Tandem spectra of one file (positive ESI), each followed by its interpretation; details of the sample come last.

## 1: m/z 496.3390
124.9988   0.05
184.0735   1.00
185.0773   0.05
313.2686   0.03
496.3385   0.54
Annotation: Composition C24H51NO7P+; not identified further. Class: Glycerophospholipids. Estimated probability 0.99. RT = 7.3 min.
Peak formulas, by exact mass: 496.3385 C24H51NO7P+ (precursor); 184.0735 C5H15NO4P+; 124.9988 C2H6O4P+

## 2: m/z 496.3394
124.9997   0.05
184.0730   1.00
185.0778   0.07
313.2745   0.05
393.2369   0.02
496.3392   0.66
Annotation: Composition C24H51NO7P+; not identified further. Class: Glycerophospholipids. Estimated probability 0.99. RT = 7.3 min.
Peak formulas, by exact mass: 496.3392 C24H51NO7P+ (precursor); 313.2745 C19H37O3+; 184.0730 C5H15NO4P+; 124.9997 C2H6O4P+

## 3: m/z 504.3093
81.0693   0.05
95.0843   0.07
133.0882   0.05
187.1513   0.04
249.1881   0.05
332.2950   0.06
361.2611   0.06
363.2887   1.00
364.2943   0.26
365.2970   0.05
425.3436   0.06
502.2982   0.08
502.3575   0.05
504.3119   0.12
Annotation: Level 3: LPE 20:3 | C25H46NO7P | [M+H]+. RT = 7.3 min.
Peak formulas, by exact mass: 504.3119 C25H47NO7P+ (precursor); 363.2887 C23H39O3+; 332.2950 C22H38NO+; 81.0693 C6H9+

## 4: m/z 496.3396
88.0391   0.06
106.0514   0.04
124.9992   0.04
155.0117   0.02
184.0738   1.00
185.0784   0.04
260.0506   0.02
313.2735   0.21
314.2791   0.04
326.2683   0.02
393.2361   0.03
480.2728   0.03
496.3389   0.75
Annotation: Composition C24H51NO7P+; not identified further. Estimated probability 1.00. RT = 7.4 min.
Peak formulas, by exact mass: 496.3389 C24H51NO7P+ (precursor); 313.2735 C19H37O3+; 184.0738 C5H15NO4P+; 88.0391 C3H6NO2+

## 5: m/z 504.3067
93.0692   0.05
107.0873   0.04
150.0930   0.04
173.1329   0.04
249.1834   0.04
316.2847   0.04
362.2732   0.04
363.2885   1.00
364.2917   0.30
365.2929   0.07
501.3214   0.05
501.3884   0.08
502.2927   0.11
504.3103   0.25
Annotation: Fragments are those of a lysophosphatidylethanolamine. Mass fits LPE 20:3, C25H46NO7P, as [M+H]+. RT = 7.4 min.
Peak formulas, by exact mass: 504.3103 C25H47NO7P+ (precursor); 363.2885 C23H39O3+; 93.0692 C7H9+

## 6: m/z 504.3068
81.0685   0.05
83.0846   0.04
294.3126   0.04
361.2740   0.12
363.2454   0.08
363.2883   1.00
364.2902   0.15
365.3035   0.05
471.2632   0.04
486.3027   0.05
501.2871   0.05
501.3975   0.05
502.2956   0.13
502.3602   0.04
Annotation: Lipid: LPE 20:3 (C25H46NO7P, [M+H]+). Double-bond position and branching are not determined. RT = 7.4 min.
Peak formulas, by exact mass: 365.3035 C23H41O3+; 363.2883 C23H39O3+; 361.2740 C23H37O3+; 83.0846 C6H11+

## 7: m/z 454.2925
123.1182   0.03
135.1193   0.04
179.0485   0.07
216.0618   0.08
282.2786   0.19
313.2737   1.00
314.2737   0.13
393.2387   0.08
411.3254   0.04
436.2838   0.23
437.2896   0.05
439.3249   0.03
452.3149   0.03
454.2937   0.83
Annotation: LPE 16:0, C21H44NO7P, [M+H]+; lysophosphatidylethanolamine by its class-specific fragments. RT = 7.4 min.
Peak formulas, by exact mass: 454.2937 C21H45NO7P+ (precursor); 393.2387 C19H38O6P+ (C2H7NO lost); 313.2737 C19H37O3+; 282.2786 C18H36NO+; 216.0618 C5H15NO6P+

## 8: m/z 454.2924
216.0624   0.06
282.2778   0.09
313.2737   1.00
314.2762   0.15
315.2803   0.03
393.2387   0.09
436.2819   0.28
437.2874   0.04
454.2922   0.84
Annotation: Fragments are those of a lysophosphatidylethanolamine. Mass fits LPE 16:0, C21H44NO7P, as [M+H]+. The spectrum gives chain length, not branching or attachment site. RT = 7.4 min.
Peak formulas, by exact mass: 454.2922 C21H45NO7P+ (precursor); 436.2819 C21H43NO6P+ (H2O lost); 393.2387 C19H38O6P+ (C2H7NO lost); 313.2737 C19H37O3+; 282.2778 C18H36NO+; 216.0624 C5H15NO6P+

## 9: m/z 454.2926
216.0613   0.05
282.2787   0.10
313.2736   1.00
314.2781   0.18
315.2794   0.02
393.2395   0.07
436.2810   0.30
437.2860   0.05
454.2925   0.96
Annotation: lysophosphatidylethanolamine; LPE 16:0; C21H44NO7P; [M+H]+. RT = 7.4 min.
Peak formulas, by exact mass: 454.2925 C21H45NO7P+ (precursor); 436.2810 C21H43NO6P+ (H2O lost); 393.2395 C19H38O6P+ (C2H7NO lost); 313.2736 C19H37O3+; 282.2787 C18H36NO+

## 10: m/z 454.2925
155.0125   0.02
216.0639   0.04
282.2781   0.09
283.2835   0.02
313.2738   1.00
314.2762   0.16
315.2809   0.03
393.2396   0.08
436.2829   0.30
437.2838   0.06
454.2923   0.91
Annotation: lysophosphatidylethanolamine; LPE 16:0; C21H44NO7P; [M+H]+. RT = 7.5 min.
Peak formulas, by exact mass: 454.2923 C21H45NO7P+ (precursor); 436.2829 C21H43NO6P+ (H2O lost); 393.2396 C19H38O6P+ (C2H7NO lost); 313.2738 C19H37O3+; 282.2781 C18H36NO+

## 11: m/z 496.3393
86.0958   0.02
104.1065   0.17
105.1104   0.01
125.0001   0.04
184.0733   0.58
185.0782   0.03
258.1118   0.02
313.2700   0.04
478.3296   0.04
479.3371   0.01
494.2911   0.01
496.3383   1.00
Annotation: [M+H]+ of LPC 16:0, C24H50NO7P (rule-based lipid annotation). RT = 7.5 min.
Peak formulas, by exact mass: 496.3383 C24H51NO7P+ (precursor); 478.3296 C24H49NO6P+ (H2O lost); 184.0733 C5H15NO4P+; 125.0001 C2H6O4P+; 104.1065 C5H14NO+

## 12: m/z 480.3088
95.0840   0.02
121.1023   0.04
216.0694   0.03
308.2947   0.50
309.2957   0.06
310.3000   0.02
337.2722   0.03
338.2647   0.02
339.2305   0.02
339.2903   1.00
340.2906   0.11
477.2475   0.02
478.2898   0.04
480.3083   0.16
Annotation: Lipid: LPE 18:1 (C23H46NO7P, [M+H]+). The chain is known only by its carbons and double bonds. RT = 7.5 min.
Peak formulas, by exact mass: 480.3083 C23H47NO7P+ (precursor); 339.2903 C21H39O3+; 308.2947 C20H38NO+

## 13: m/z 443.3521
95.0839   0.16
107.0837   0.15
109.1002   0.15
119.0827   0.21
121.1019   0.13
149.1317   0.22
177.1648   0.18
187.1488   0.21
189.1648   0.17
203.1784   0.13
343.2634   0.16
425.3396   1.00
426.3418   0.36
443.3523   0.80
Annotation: Composition C29H47O3+; not identified further. Estimated probability 0.99. RT = 7.5 min.
Peak formulas, by exact mass: 443.3523 C29H47O3+ (precursor); 425.3396 C29H45O2+ (H2O lost); 343.2634 C23H35O2+; 203.1784 C15H23+; 187.1488 C14H19+; 149.1317 C11H17+; 121.1019 C9H13+; 109.1002 C8H13+

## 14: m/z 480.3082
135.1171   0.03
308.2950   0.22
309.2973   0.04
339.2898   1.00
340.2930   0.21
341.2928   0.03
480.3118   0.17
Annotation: Fragments are those of a lysophosphatidylethanolamine. Mass fits LPE 18:1, C23H46NO7P, as [M+H]+. RT = 7.5 min.
Peak formulas, by exact mass: 480.3118 C23H47NO7P+ (precursor); 339.2898 C21H39O3+; 308.2950 C20H38NO+

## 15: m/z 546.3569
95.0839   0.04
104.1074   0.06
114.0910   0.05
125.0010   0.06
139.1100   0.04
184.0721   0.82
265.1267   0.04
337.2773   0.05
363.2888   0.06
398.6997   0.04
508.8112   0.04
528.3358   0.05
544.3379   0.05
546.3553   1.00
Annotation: Level 3: LPC 20:3 | C28H52NO7P | [M+H]+. Double-bond position and branching are not determined. RT = 7.5 min.
Peak formulas, by exact mass: 546.3553 C28H53NO7P+ (precursor); 363.2888 C23H39O3+; 184.0721 C5H15NO4P+; 114.0910 C6H12NO+; 104.1074 C5H14NO+

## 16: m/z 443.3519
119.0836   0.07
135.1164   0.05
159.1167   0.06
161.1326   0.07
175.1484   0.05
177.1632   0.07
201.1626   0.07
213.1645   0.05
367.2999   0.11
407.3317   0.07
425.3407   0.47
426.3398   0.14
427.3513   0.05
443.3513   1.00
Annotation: Composition C29H47O3+; not identified further. Estimated probability 1.00. RT = 7.6 min.
Peak formulas, by exact mass: 443.3513 C29H47O3+ (precursor); 425.3407 C29H45O2+ (H2O lost); 407.3317 C29H43O+ (2 H2O lost); 367.2999 C26H39O+ (C3H8O2 lost); 201.1626 C15H21+; 177.1632 C13H21+; 175.1484 C13H19+; 161.1326 C12H17+; 159.1167 C12H15+; 135.1164 C10H15+

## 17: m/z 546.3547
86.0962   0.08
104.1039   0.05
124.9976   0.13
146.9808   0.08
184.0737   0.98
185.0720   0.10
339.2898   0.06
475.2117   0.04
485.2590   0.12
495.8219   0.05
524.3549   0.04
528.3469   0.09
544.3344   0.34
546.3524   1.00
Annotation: Ion C28H53NO7P+, likely [M+H]+ of C28H52NO7P; structure open. Class: Glycerophospholipids. Estimated probability 0.94. RT = 7.6 min.
Peak formulas, by exact mass: 546.3524 C28H53NO7P+ (precursor); 339.2898 C21H39O3+; 184.0737 C5H15NO4P+; 86.0962 C5H12N+

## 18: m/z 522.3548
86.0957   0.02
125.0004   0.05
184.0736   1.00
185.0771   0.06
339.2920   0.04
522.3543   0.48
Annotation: Composition C26H53NO7P+; not identified further. Class: Glycerophospholipids. Estimated probability 1.00. RT = 7.6 min.
Peak formulas, by exact mass: 522.3543 C26H53NO7P+ (precursor); 184.0736 C5H15NO4P+; 125.0004 C2H6O4P+

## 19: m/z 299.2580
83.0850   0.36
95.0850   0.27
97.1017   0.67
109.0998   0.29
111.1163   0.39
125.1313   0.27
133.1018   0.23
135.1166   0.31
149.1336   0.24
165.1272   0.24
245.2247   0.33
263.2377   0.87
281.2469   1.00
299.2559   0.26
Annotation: Composition C18H35O3+; not identified further. Estimated probability 1.00. RT = 7.7 min.
Peak formulas, by exact mass: 299.2559 C18H35O3+ (precursor); 281.2469 C18H33O2+ (H2O lost); 263.2377 C18H31O+ (2 H2O lost); 245.2247 C18H29+ (3 H2O lost); 135.1166 C10H15+; 133.1018 C10H13+; 125.1313 C9H17+; 111.1163 C8H15+; 97.1017 C7H13+; 95.0850 C7H11+; 83.0850 C6H11+

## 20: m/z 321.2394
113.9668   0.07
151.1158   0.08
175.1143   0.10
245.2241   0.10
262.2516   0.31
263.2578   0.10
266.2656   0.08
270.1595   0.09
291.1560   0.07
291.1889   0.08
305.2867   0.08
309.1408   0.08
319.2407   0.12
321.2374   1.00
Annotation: No confident match or formula. RT = 7.7 min

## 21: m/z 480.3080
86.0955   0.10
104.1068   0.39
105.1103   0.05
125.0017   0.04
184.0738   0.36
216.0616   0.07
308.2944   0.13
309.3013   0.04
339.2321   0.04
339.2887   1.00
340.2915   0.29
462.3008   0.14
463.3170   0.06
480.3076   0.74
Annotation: Composition C23H47NO7P+; not identified further. Estimated probability 1.00. RT = 7.7 min.
Peak formulas, by exact mass: 480.3076 C23H47NO7P+ (precursor); 339.2887 C21H39O3+; 308.2944 C20H38NO+; 184.0738 C5H15NO4P+; 104.1068 C5H14NO+; 86.0955 C5H12N+

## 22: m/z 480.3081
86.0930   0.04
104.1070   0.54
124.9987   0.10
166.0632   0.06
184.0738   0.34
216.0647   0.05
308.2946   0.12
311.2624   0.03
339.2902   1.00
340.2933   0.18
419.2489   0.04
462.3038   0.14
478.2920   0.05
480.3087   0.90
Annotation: Composition C23H47NO7P+; not identified further. Estimated probability 1.00. RT = 7.7 min.
Peak formulas, by exact mass: 480.3087 C23H47NO7P+ (precursor); 339.2902 C21H39O3+; 308.2946 C20H38NO+; 184.0738 C5H15NO4P+; 166.0632 C5H13NO3P+; 124.9987 C2H6O4P+; 104.1070 C5H14NO+

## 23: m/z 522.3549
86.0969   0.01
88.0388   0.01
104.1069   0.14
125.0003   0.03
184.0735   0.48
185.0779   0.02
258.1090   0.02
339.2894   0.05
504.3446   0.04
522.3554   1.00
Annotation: Fragments are those of a lysophosphatidylcholine. Mass fits LPC 18:1, C26H52NO7P, as [M+H]+. RT = 7.7 min.
Peak formulas, by exact mass: 522.3554 C26H53NO7P+ (precursor); 504.3446 C26H51NO6P+ (H2O lost); 339.2894 C21H39O3+; 258.1090 C8H21NO6P+; 184.0735 C5H15NO4P+; 125.0003 C2H6O4P+; 104.1069 C5H14NO+

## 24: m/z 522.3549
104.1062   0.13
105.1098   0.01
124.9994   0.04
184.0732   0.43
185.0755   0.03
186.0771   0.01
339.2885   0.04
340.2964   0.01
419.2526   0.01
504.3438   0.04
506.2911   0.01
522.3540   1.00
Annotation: Lipid: LPC 18:1 (C26H52NO7P, [M+H]+). RT = 7.8 min.
Peak formulas, by exact mass: 522.3540 C26H53NO7P+ (precursor); 504.3438 C26H51NO6P+ (H2O lost); 339.2885 C21H39O3+; 184.0732 C5H15NO4P+; 124.9994 C2H6O4P+; 104.1062 C5H14NO+

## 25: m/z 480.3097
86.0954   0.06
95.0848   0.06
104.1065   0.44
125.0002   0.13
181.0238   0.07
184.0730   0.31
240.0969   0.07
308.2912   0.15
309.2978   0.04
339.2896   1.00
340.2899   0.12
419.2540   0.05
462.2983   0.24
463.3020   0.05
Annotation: Composition C23H47NO7P+; not identified further. Estimated probability 1.00. RT = 7.8 min.
Peak formulas, by exact mass: 462.2983 C23H45NO6P+ (H2O lost); 419.2540 C21H40O6P+ (C2H7NO lost); 339.2896 C21H39O3+; 184.0730 C5H15NO4P+; 125.0002 C2H6O4P+; 104.1065 C5H14NO+; 95.0848 C7H11+; 86.0954 C5H12N+

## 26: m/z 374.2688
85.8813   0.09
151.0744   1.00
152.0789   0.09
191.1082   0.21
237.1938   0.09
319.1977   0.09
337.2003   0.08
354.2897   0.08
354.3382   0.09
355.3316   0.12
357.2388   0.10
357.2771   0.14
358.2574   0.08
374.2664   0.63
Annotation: Composition C23H36NO3+; not identified further. Estimated probability 0.96. RT = 7.8 min.
Peak formulas, by exact mass: 374.2664 C23H36NO3+ (precursor); 151.0744 C9H11O2+

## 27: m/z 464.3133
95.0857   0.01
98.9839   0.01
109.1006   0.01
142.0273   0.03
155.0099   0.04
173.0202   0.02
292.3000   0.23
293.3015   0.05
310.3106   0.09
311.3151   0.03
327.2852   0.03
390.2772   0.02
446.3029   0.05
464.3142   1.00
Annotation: Ion C23H47NO6P+, likely [M+H]+ of C23H46NO6P; structure open. Class: Glycerophospholipids. Estimated probability 0.94. RT = 7.9 min.
Peak formulas, by exact mass: 464.3142 C23H47NO6P+ (precursor); 446.3029 C23H45NO5P+ (H2O lost); 390.2772 C20H41NO4P+ (C3H6O2 lost); 310.3106 C20H40NO+; 292.3000 C20H38N+; 173.0202 C3H10O6P+; 155.0099 C3H8O5P+; 109.1006 C8H13+; 98.9839 H4O4P+; 95.0857 C7H11+
Chance of each structure for C23H46NO6P [M+H]+: 0.14 CCCCCC=CCC=CCCCCCCCCNCCOP(=O)(O)OCC(O)CO (in silico); 0.86 other

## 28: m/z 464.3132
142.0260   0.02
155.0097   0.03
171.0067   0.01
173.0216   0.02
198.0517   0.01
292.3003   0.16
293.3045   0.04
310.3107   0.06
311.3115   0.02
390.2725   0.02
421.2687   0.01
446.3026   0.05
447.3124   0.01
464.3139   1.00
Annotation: Ion C23H47NO6P+, likely [M+H]+ of C23H46NO6P; structure open. Class: Glycerophospholipids. Estimated probability 0.95. RT = 7.9 min.
Peak formulas, by exact mass: 464.3139 C23H47NO6P+ (precursor); 446.3026 C23H45NO5P+ (H2O lost); 421.2687 C21H42O6P+ (C2H5N lost); 310.3107 C20H40NO+; 292.3003 C20H38N+; 198.0517 C5H13NO5P+; 155.0097 C3H8O5P+; 142.0260 C2H9NO4P+
Chance of each structure for C23H46NO6P [M+H]+: 0.14 CCCCCC=CCC=CCCCCCCCCNCCOP(=O)(O)OCC(O)CO (in silico); 0.86 other

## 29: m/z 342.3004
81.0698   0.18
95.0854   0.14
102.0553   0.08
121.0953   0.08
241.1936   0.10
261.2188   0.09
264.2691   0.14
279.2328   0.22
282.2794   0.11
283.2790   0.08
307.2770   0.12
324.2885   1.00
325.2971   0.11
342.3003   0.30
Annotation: Composition C20H40NO3+; not identified further. Estimated probability 0.99. RT = 8.1 min.
Peak formulas, by exact mass: 324.2885 C20H38NO2+ (H2O lost); 282.2794 C18H36NO+ (C2H4O2 lost); 264.2691 C18H34N+ (C2H6O3 lost); 102.0553 C4H8NO2+; 95.0854 C7H11+; 81.0698 C6H9+

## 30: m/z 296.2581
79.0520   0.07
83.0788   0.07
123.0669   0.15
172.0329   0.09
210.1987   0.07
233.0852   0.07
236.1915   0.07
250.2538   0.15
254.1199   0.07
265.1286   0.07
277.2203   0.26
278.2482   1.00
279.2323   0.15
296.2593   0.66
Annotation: Composition C18H34NO2+; not identified further. Estimated probability 1.00. RT = 8.1 min.
Peak formulas, by exact mass: 296.2593 C18H34NO2+ (precursor); 279.2323 C18H31O2+ (NH3 lost); 278.2482 C18H32NO+ (H2O lost); 123.0669 C7H9NO+•

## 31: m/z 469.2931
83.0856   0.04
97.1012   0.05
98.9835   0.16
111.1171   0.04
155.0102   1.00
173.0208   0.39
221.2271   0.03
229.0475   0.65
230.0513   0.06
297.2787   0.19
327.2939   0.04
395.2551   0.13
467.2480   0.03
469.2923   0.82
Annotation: Lipid LPG O-16:1 (C22H45O8P, [M+H]+); chains and positions are not fixed. Estimated probability 0.93. RT = 8.1 min.
Peak formulas, by exact mass: 469.2923 C22H46O8P+ (precursor); 395.2551 C19H40O6P+ (C3H6O2 lost); 297.2787 C19H37O2+; 229.0475 C6H14O7P+; 173.0208 C3H10O6P+; 155.0102 C3H8O5P+; 98.9835 H4O4P+; 97.1012 C7H13+; 83.0856 C6H11+

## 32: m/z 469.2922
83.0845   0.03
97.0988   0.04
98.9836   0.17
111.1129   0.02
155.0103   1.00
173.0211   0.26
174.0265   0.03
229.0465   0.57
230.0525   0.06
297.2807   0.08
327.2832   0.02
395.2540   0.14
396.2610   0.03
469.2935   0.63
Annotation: Lipid LPG O-16:1 (C22H45O8P, [M+H]+); chains and positions are not fixed. Estimated probability 0.93. RT = 8.1 min.
Peak formulas, by exact mass: 469.2935 C22H46O8P+ (precursor); 395.2540 C19H40O6P+ (C3H6O2 lost); 229.0465 C6H14O7P+; 173.0211 C3H10O6P+; 155.0103 C3H8O5P+; 98.9836 H4O4P+

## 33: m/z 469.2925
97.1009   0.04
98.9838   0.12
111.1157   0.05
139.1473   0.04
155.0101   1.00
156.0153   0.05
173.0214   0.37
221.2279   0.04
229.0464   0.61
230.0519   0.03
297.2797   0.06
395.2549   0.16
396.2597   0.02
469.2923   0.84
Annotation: Lipid LPG O-16:1 (C22H45O8P, [M+H]+); chains and positions are not fixed. Estimated probability 0.94. RT = 8.1 min.
Peak formulas, by exact mass: 469.2923 C22H46O8P+ (precursor); 395.2549 C19H40O6P+ (C3H6O2 lost); 297.2797 C19H37O2+; 229.0464 C6H14O7P+; 173.0214 C3H10O6P+; 155.0101 C3H8O5P+; 111.1157 C8H15+; 98.9838 H4O4P+

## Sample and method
Organism or sample type: Mus musculus
Mass spectrometer: maXis
Run details: material: feces; health: TGFbrko; method: reverse phase C18, ESI positive, maXis Impact HD; treatment: normal chow diet; antibiotics: none; time: 2-3 months; extract: ethanol-water (9:1); strain: FVB
Title: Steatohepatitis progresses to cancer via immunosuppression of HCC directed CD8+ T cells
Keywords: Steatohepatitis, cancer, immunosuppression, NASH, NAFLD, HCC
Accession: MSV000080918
